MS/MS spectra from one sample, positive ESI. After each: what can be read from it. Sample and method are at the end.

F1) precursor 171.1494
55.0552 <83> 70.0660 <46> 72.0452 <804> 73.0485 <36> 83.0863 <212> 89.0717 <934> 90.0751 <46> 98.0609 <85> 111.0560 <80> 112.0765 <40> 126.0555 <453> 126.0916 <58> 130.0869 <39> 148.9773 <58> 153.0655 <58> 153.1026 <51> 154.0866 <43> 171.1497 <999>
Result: Ion C9H19N2O+, likely [M+H]+ of C9H18N2O; structure open. (p = 0.95). Eluted at 622 s.
Candidates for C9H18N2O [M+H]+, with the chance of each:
- 3-Cyclohexyl-1,1-dimethylurea, CN(C)C(=O)NC1CCCCC1 (0.20)
- none of these (0.80)
Peak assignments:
- 55.0552 = C4H7+
- 70.0660 = C4H8N+
- 72.0452 = C3H6NO+
- 83.0863 = C6H11+
- 89.0717 = C3H9N2O+
- 98.0609 = C5H8NO+
- 112.0765 = C6H10NO+
- 126.0916 = C7H12NO+
- 171.1497 = C9H19N2O+ (precursor)

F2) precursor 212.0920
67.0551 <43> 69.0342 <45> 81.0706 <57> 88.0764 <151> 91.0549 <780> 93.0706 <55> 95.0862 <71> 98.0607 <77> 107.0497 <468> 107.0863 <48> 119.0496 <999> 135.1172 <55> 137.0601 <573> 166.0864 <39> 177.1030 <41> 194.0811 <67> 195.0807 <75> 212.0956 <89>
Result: Ion C10H14NO4+, likely [M+H]+ of C10H13NO4; structure open. (p = 0.88). Eluted at 638 s.
Peak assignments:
- 67.0551 = C5H7+
- 69.0342 = C4H5O+
- 81.0706 = C6H9+
- 88.0764 = C4H10NO+
- 91.0549 = C7H7+
- 93.0706 = C7H9+
- 95.0862 = C7H11+
- 98.0607 = C5H8NO+
- 107.0497 = C7H7O+
- 107.0863 = C8H11+
- 119.0496 = C8H7O+
- 137.0601 = C8H9O2+

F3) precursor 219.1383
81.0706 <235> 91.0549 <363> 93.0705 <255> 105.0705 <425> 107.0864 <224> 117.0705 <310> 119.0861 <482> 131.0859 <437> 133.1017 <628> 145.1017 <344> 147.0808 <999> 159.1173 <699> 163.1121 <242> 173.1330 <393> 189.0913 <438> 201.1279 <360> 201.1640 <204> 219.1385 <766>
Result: Ion formula C14H19O2+; adduct and structure open. (p = 1.00). Eluted at 617 s.
Peak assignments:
- 81.0706 = C6H9+
- 91.0549 = C7H7+
- 93.0705 = C7H9+
- 105.0705 = C8H9+
- 107.0864 = C8H11+
- 117.0705 = C9H9+
- 119.0861 = C9H11+
- 131.0859 = C10H11+
- 133.1017 = C10H13+
- 145.1017 = C11H13+
- 147.0808 = C10H11O+
- 159.1173 = C12H15+
- 163.1121 = C11H15O+
- 173.1330 = C13H17+
- 189.0913 = C12H13O2+
- 201.1279 = C14H17O+
- 219.1385 = C14H19O2+ (precursor)

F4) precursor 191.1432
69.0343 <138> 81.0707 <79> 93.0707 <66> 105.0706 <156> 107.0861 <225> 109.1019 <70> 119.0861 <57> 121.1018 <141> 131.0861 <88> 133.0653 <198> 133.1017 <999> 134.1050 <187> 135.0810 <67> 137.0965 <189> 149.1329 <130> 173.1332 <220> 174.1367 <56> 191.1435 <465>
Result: Ion formula C13H19O+; adduct and structure open. (p = 1.00). Eluted at 641 s.
Peak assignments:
- 69.0343 = C4H5O+
- 81.0707 = C6H9+
- 93.0707 = C7H9+
- 105.0706 = C8H9+
- 107.0861 = C8H11+
- 109.1019 = C8H13+
- 119.0861 = C9H11+
- 121.1018 = C9H13+
- 131.0861 = C10H11+
- 133.0653 = C9H9O+
- 133.1017 = C10H13+
- 135.0810 = C9H11O+
- 137.0965 = C9H13O+
- 149.1329 = C11H17+
- 173.1332 = C13H17+
- 191.1435 = C13H19O+ (precursor)

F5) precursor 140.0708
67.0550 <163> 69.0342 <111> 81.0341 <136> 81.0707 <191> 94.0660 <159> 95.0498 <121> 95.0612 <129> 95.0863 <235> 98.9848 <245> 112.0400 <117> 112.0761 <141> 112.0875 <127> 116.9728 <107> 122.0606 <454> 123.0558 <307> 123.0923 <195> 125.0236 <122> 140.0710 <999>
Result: Ion formula C7H10NO2+; adduct and structure open. (p = 0.99). Eluted at 621 s.
Peak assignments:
- 67.0550 = C5H7+
- 69.0342 = C4H5O+
- 81.0341 = C5H5O+
- 81.0707 = C6H9+
- 94.0660 = C6H8N+
- 95.0498 = C6H7O+
- 112.0400 = C5H6NO2+
- 112.0761 = C6H10NO+
- 122.0606 = C7H8NO+
- 140.0710 = C7H10NO2+ (precursor)

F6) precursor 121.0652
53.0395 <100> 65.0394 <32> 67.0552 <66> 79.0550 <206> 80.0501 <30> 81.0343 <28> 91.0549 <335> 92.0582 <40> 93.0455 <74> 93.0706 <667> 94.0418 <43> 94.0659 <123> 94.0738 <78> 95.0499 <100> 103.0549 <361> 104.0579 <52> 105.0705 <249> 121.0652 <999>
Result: Ion formula C8H9O+; adduct and structure open. Likely class: Benzene and substituted derivatives. (p = 1.00). Eluted at 633 s.
Peak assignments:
- 53.0395 = C4H5+
- 65.0394 = C5H5+
- 67.0552 = C5H7+
- 79.0550 = C6H7+
- 81.0343 = C5H5O+
- 91.0549 = C7H7+
- 93.0706 = C7H9+
- 95.0499 = C6H7O+
- 103.0549 = C8H7+
- 121.0652 = C8H9O+ (precursor)

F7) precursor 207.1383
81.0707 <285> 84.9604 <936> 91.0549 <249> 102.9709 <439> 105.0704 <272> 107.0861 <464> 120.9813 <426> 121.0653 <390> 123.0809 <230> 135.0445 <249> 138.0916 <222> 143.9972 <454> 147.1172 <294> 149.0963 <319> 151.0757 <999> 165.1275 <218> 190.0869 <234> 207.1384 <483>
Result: Ion formula C13H19O2+; adduct and structure open. (p = 0.99). Eluted at 623 s.
Candidates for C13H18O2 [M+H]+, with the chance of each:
- CC1=CCC2(O1)C(C)=CC(=O)CC2(C)C (0.24)
- CC1=CC2=CCC(C)(C)C2(O)CC(=O)C1 (0.05)
- none of these (0.71)
Peak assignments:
- 81.0707 = C6H9+
- 91.0549 = C7H7+
- 105.0704 = C8H9+
- 107.0861 = C8H11+
- 121.0653 = C8H9O+
- 123.0809 = C8H11O+
- 135.0445 = C8H7O2+
- 147.1172 = C11H15+
- 149.0963 = C10H13O+
- 151.0757 = C9H11O2+
- 165.1275 = C11H17O+
- 207.1384 = C13H19O2+ (precursor)

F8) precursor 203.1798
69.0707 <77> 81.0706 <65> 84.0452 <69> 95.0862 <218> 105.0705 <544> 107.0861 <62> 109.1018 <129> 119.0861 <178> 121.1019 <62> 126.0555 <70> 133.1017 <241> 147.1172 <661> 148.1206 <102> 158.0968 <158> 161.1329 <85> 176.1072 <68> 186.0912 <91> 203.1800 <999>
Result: Ion formula C15H23+; adduct and structure open. (p = 1.00). Eluted at 618 s.
Peak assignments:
- 69.0707 = C5H9+
- 81.0706 = C6H9+
- 95.0862 = C7H11+
- 105.0705 = C8H9+
- 107.0861 = C8H11+
- 109.1018 = C8H13+
- 119.0861 = C9H11+
- 121.1019 = C9H13+
- 133.1017 = C10H13+
- 147.1172 = C11H15+
- 161.1329 = C12H17+
- 203.1800 = C15H23+ (precursor)

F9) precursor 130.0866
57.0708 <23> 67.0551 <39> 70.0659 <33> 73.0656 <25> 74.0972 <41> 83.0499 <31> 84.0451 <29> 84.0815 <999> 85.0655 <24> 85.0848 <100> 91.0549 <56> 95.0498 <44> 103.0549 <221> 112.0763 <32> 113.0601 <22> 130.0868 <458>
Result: Ion C6H12NO2+, likely [M+H]+ of C6H11NO2; structure open. (p = 0.91). Eluted at 619 s.
Peak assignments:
- 74.0972 = C4H12N+
- 84.0815 = C5H10N+
- 95.0498 = C6H7O+
- 130.0868 = C6H12NO2+ (precursor)

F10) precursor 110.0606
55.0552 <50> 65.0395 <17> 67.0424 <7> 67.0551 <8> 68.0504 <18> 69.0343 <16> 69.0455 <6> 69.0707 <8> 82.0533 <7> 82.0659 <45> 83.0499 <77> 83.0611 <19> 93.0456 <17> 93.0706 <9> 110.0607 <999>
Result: Ion formula C6H8NO+; adduct and structure open. (p = 0.95). Eluted at 625 s.
Peak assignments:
- 55.0552 = C4H7+
- 65.0395 = C5H5+
- 67.0551 = C5H7+
- 68.0504 = C4H6N+
- 69.0343 = C4H5O+
- 82.0659 = C5H8N+
- 83.0499 = C5H7O+
- 110.0607 = C6H8NO+ (precursor)

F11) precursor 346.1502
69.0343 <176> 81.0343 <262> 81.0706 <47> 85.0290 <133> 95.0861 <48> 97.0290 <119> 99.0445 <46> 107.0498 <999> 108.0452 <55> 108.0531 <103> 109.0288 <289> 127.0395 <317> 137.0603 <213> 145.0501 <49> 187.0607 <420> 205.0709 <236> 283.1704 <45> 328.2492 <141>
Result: Ion C15H24NO8+, likely [M+NH4]+ of C15H20O8; structure open. (p = 0.99). Eluted at 624 s.
Candidates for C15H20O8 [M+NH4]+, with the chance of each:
- Salicin, 6'-acetate, CC(=O)OCC1OC(Oc2ccccc2CO)C(O)C(O)C1O (0.43)
- 6'-O-acetyl-isohomoarbutin, CC(=O)OCC1OC(Oc2ccc(O)cc2C)C(O)C(O)C1O (0.04)
- none of these (0.53)
Peak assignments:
- 69.0343 = C4H5O+
- 81.0343 = C5H5O+
- 81.0706 = C6H9+
- 85.0290 = C4H5O2+
- 95.0861 = C7H11+
- 97.0290 = C5H5O2+
- 99.0445 = C5H7O2+
- 107.0498 = C7H7O+
- 109.0288 = C6H5O2+
- 127.0395 = C6H7O3+
- 137.0603 = C8H9O2+
- 145.0501 = C6H9O4+
- 187.0607 = C8H11O5+
- 205.0709 = C8H13O6+

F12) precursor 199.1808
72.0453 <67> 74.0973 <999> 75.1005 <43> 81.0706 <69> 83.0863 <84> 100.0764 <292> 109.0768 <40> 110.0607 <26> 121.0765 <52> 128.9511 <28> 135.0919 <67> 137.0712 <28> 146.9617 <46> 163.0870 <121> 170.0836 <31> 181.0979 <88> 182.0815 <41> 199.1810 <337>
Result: Ion C11H23N2O+, likely [M+H]+ of C11H22N2O; structure open. Likely class: Organic carbonic acids and derivatives. (p = 0.97). Eluted at 622 s.
Candidates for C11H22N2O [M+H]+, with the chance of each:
- 3-cyclohexyl-1,1-diethylurea, CCN(CC)C(=O)NC1CCCCC1 (0.17)
- 3-(cyclopentylmethyl)-1,1-diethylurea, CCN(CC)C(=O)NCC1CCCC1 (0.05)
- none of these (0.78)
Peak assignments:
- 72.0453 = C3H6NO+
- 74.0973 = C4H12N+
- 81.0706 = C6H9+
- 83.0863 = C6H11+
- 100.0764 = C5H10NO+
- 109.0768 = C6H9N2+
- 199.1810 = C11H23N2O+ (precursor)

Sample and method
Species: Cyrtopodium glutiniferum
Acquired on: Q Exactive Plus
Preparation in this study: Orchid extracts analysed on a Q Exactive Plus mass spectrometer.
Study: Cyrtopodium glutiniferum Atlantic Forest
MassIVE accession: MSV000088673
